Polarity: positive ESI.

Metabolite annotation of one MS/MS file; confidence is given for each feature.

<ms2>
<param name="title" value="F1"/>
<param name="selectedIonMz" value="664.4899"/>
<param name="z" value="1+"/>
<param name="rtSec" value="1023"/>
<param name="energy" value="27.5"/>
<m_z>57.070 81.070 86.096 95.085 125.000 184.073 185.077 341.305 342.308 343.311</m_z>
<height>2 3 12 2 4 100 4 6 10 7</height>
<ann>"" "" "C5H12N+" "" "C2H6O4P+" "" "" "C21H41O3+" "" ""</ann>
</ms2>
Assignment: phosphatidylcholine; PC 27:0; C35H70NO8P; [M+H]+. Only the total of carbons and double bonds is known.

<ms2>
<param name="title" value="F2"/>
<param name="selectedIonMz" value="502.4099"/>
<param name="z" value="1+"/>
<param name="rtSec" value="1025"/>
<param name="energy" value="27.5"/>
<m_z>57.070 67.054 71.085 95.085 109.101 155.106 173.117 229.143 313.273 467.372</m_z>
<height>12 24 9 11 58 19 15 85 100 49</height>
<ann>"C4H9+" "C5H7+" "C5H11+" "C7H11+" "C8H13+" "C9H15O2+" "C9H17O3+" "C12H21O4+" "C19H37O3+ (C9H19NO3 lost)" "C28H51O5+ (H2O + NH3 lost)"</ann>
</ms2>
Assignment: Ion formula probably C28H56NO6+.

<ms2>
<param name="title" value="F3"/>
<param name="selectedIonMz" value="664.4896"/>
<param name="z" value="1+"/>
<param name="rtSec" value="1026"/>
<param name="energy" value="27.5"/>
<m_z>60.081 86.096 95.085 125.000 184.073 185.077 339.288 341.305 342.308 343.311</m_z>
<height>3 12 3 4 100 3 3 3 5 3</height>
<ann>"" "C5H12N+" "" "C2H6O4P+" "" "" "" "" "" ""</ann>
</ms2>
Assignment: Fragments are those of a phosphatidylcholine. Mass fits PC 27:0, C35H70NO8P, as [M+H]+. Only the total of carbons and double bonds is known.

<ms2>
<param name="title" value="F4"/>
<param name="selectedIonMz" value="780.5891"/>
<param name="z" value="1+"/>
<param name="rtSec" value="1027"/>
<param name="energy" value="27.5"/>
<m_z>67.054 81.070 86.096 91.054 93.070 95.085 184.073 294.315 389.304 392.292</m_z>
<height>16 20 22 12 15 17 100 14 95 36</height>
<ann>"C5H7+" "C6H9+" "C5H12N+" "C7H7+" "C7H9+" "C7H11+" "" "C20H40N+" "C25H41O3+" "C20H43NO4P+"</ann>
</ms2>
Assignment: Ion formula C45H83NO7P+; adduct and structure open. Estimated probability 1.00.

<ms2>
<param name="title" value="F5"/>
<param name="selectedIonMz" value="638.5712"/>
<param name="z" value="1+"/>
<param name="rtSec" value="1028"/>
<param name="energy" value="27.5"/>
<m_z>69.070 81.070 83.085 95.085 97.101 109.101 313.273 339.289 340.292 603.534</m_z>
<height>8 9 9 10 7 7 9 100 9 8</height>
<ann>"C5H9+" "C6H9+" "C6H11+" "C7H11+" "C7H13+" "C8H13+" "C19H37O3+" "C21H39O3+" "" "C39H71O4+ (H2O + NH3 lost)"</ann>
</ms2>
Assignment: Fragments are those of a diacylglycerol. Mass fits DG 18:1_18:1, C39H72O5, as [M+NH4]+.

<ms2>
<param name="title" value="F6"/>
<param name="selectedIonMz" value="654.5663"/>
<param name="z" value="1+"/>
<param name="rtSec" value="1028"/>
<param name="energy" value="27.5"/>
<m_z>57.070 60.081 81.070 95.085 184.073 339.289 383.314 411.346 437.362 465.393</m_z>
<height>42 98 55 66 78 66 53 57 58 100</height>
<ann>"C4H9+" "" "C6H9+" "C7H11+" "" "C21H39O3+" "C23H43O4+" "C25H47O4+" "C27H49O4+" "C29H53O4+ (C10H23NO2 lost)"</ann>
</ms2>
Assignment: Level 4: C39H76NO6+.

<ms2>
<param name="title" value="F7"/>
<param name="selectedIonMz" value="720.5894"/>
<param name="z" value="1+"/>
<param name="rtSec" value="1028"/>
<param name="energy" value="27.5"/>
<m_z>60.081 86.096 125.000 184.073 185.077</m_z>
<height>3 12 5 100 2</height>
<ann>"" "C5H12N+" "C2H6O4P+" "" ""</ann>
</ms2>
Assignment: [M+H]+ of PC O-32:0, C40H82NO7P (rule-based lipid annotation).

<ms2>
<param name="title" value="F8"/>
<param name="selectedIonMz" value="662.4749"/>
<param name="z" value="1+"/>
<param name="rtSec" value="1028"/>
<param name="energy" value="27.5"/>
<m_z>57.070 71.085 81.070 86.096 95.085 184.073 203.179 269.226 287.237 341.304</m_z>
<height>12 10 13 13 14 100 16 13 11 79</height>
<ann>"C4H9+" "C5H11+" "C6H9+" "C5H12N+" "C7H11+" "" "C15H23+" "C20H29+" "C20H31O+" "C21H41O3+"</ann>
</ms2>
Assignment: Level 3: PC 27:1 | C35H68NO8P | [M+H]+. Sum composition; the individual chains are not resolved.
